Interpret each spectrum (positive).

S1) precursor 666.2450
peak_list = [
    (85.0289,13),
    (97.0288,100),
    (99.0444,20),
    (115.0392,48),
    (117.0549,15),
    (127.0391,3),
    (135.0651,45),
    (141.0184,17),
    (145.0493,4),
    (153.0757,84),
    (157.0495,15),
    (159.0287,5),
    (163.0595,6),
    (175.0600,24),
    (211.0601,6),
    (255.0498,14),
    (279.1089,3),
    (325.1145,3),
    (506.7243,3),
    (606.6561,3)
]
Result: Ion C24H44NO20+, likely [M+NH4]+ of C24H40O20; structure open. Class: Organooxygen compounds. Confidence 0.98. Eluted at 53 s.

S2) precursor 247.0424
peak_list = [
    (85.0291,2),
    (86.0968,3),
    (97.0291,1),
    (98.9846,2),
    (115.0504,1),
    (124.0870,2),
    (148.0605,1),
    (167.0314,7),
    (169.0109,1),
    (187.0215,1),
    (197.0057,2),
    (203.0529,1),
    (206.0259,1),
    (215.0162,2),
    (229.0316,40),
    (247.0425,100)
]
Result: Ion C7H12NaO8+, likely [M+Na]+ of C7H12O8; structure open. Confidence 0.97. Eluted at 40 s.
Candidates for C7H12O8 [M+Na]+, with the chance of each: 2,3,4,5-tetrahydroxy-6-methoxy-6-oxohexanoic acid, COC(=O)C(O)C(O)C(O)C(O)C(=O)O (in silico) (6%); 3,4,5,6-tetrahydroxy-3-methoxyoxane-2-carboxylic acid, COC1(O)C(C(=O)O)OC(O)C(O)C1O (6%); 2,3-dihydroxy-3-(3,4,5-trihydroxyoxolan-2-yl)propanoic acid, O=C(O)C(O)C(O)C1OC(O)C(O)C1O (5%); 2,3,4,5,6-pentahydroxy-7-oxoheptanoic acid, O=CC(O)C(O)C(O)C(O)C(O)C(=O)O (4%); other (79%)

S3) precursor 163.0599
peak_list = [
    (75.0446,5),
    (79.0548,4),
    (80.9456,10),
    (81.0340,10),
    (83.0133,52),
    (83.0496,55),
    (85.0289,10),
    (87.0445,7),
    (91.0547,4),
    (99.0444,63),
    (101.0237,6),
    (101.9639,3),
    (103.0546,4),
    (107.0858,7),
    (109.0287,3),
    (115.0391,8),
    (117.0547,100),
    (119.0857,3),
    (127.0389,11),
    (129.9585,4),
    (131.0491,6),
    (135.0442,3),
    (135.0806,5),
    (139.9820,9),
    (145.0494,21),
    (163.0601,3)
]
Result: Ion formula C6H11O5+; adduct and structure open. Confidence 1.00. Eluted at 17 s.

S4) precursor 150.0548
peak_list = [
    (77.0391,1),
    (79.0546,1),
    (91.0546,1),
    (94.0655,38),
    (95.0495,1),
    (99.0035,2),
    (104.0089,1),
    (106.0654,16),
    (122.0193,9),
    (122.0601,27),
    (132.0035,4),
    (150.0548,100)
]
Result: Peaks explained: 122.0601 C7H8NO+, 106.0654 C7H8N+, 94.0655 C6H8N+. Ion formula C8H8NO2+; adduct and structure open. Class: Pyridines and derivatives. Confidence 1.00. Eluted at 52 s.

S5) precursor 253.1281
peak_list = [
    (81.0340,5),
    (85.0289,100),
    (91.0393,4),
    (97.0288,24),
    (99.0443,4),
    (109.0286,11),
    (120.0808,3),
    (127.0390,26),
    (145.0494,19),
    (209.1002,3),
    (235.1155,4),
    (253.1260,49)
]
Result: Fragment formulas: 127.0390 C6H7O3+, 109.0286 C6H5O2+, 97.0288 C5H5O2+, 85.0289 C4H5O2+. Ion C10H21O7+, likely [M+H]+ of C10H20O7; structure open. Confidence 0.94. Eluted at 54 s.

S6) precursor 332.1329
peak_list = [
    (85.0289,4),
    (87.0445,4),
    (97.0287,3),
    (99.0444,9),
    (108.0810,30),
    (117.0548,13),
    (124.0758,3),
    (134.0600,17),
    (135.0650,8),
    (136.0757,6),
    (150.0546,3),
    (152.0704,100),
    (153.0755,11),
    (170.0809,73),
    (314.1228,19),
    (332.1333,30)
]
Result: Assigned ions: 170.0809 C8H12NO3+, 152.0704 C8H10NO2+, 108.0810 C7H10N+. Ion formula C14H22NO8+; adduct and structure open. Class: Pyridines and derivatives. Confidence 1.00. Eluted at 38 s.

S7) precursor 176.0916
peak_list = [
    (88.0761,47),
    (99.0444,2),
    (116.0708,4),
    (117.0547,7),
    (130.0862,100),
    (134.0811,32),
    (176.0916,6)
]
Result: Peaks explained: 134.0811 C5H12NO3+, 130.0862 C6H12NO2+, 88.0761 C4H10NO+. Ion C7H14NO4+, likely [M+H]+ of C7H13NO4; structure open. Confidence 0.98. Eluted at 52 s.

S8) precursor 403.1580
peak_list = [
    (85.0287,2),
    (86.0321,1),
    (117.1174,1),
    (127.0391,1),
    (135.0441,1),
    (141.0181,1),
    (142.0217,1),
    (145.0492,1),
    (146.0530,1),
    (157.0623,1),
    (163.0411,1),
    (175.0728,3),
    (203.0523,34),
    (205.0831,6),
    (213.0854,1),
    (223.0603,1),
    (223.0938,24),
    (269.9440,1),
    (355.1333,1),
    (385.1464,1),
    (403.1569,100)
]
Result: Fragments: 223.0938 C10H16NaO4+, 205.0831 C10H14NaO3+, 203.0523 C6H12NaO6+, 175.0728 C9H12NaO2+, 85.0287 C4H5O2+. Ion C16H28NaO10+, likely [M+Na]+ of C16H28O10; structure open. Confidence 0.97. Eluted at 55 s.

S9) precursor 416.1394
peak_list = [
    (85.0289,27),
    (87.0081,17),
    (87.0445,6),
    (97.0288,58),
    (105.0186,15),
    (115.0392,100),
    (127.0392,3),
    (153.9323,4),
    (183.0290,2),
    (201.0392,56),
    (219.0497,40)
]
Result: Ion C14H26NO13+, likely [M+NH4]+ of C14H22O13; structure open. Class: Organooxygen compounds. Confidence 0.96. Eluted at 49 s.

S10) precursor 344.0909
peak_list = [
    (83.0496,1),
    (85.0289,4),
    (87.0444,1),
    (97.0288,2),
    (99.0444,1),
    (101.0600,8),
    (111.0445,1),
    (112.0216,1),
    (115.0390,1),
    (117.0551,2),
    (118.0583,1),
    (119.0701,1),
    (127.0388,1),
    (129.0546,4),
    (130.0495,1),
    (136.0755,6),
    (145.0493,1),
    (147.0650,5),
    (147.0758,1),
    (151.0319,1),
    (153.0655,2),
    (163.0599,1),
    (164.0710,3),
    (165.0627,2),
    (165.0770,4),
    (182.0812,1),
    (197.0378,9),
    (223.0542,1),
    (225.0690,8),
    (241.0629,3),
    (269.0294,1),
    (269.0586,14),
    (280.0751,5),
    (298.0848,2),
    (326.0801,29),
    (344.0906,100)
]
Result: Peaks explained: 326.0801 C13H16N3O5S+, 269.0586 C11H13N2O4S+, 225.0690 C10H13N2O2S+, 197.0378 C8H9N2O2S+. Ion C13H18N3O6S+, likely [M+H]+ of C13H17N3O6S; structure open. Confidence 0.73. Eluted at 49 s.

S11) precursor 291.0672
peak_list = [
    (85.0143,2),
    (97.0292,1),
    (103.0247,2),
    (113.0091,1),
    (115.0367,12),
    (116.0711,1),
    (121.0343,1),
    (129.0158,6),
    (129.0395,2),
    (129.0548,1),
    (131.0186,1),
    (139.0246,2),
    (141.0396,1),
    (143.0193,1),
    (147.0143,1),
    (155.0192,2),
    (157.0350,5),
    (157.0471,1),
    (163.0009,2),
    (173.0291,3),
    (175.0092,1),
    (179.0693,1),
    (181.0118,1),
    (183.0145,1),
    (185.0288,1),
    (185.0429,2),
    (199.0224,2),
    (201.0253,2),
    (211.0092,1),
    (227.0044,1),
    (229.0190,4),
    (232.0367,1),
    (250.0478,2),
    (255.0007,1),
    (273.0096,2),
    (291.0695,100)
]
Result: Main product ions: 199.0224 C6H8NaO6+, 185.0429 C6H10NaO5+, 173.0291 C3H9O8+, 157.0350 C3H9O7+, 129.0158 C3H6NaO4+, 115.0367 C3H8NaO3+. Ion C9H16NaO9+, likely [M+Na]+ of C9H16O9; structure open. Confidence 0.97. Eluted at 42 s.

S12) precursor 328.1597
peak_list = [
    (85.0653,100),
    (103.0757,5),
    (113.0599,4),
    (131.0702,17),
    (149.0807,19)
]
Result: Peaks explained: 149.0807 C6H13O4+, 131.0702 C6H11O3+, 103.0757 C5H11O2+, 85.0653 C5H9O+. Ion formula C12H26NO9+; adduct and structure open. Confidence 0.99. Eluted at 55 s.

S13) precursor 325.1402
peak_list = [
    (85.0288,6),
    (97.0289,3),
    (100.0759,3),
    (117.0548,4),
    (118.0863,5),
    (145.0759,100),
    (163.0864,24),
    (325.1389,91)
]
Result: Ion C15H21N2O6+, likely [M+H]+ of C15H20N2O6; structure open. Class: Organooxygen compounds. Confidence 0.97. Eluted at 51 s.
Candidates for C15H20N2O6 [M+H]+, with the chance of each: Cc1ccc2nc(COC3OC(CO)C(O)C(O)C3O)[nH]c2c1 (in silico) (14%); other (86%)

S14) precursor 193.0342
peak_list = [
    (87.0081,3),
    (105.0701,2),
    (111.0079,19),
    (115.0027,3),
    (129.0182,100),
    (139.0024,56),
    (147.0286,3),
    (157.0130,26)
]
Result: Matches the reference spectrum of Citric acid. Formula C6H8O7, ion [M+H]+, structure O=C(O)CC(O)(CC(=O)O)C(=O)O. (Carboxylic acids and derivatives). Eluted at 49 s.

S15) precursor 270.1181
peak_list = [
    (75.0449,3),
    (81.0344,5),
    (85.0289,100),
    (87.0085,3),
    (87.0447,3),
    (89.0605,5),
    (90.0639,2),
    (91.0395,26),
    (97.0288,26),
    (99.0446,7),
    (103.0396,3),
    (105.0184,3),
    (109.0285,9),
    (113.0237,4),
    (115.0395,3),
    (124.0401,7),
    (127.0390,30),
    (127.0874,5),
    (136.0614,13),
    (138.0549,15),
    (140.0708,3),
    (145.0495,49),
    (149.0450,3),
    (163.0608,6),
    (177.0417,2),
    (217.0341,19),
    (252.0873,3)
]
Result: Assigned ions: 145.0495 C6H9O4+, 127.0390 C6H7O3+, 91.0395 C3H7O3+, 85.0289 C4H5O2+. Ion C9H20NO8+, likely [M+NH4]+ of C9H16O8; structure open. Confidence 0.94. Eluted at 48 s.

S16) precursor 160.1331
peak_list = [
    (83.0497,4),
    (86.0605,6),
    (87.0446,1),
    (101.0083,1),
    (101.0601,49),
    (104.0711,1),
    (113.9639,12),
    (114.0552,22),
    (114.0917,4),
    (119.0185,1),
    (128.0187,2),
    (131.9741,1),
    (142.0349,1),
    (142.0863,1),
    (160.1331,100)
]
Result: Ion formula C8H18NO2+; adduct and structure open. Confidence 0.99. Eluted at 44 s.

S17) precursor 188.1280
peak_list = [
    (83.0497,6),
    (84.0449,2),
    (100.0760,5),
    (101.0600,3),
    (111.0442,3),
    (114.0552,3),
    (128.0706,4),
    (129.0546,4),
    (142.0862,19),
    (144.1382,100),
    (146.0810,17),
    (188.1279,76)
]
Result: Assigned ions: 146.0810 C6H12NO3+, 144.1382 C8H18NO+, 142.0862 C7H12NO2+. Ion formula C9H18NO3+; adduct and structure open. Confidence 0.97. Eluted at 43 s.

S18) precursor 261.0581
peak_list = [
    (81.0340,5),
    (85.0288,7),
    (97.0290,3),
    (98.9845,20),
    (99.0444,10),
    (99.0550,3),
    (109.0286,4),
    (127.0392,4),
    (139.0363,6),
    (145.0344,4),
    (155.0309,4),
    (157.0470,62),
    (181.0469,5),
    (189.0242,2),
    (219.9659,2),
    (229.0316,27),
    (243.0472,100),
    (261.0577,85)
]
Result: Ion C8H14NaO8+, likely [M+Na]+ of C8H14O8; structure open. Confidence 0.99. Eluted at 42 s.

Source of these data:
Source: Stachytarpheta cayennensis
Instrument: Q Exactive
Run details: extract: methanol-water (4:1); method: C18 reverse phase, positive mode, Q Exactive; latitude and longitude as deposited: 21.62 N, 158.01 W; material: plant
Dataset: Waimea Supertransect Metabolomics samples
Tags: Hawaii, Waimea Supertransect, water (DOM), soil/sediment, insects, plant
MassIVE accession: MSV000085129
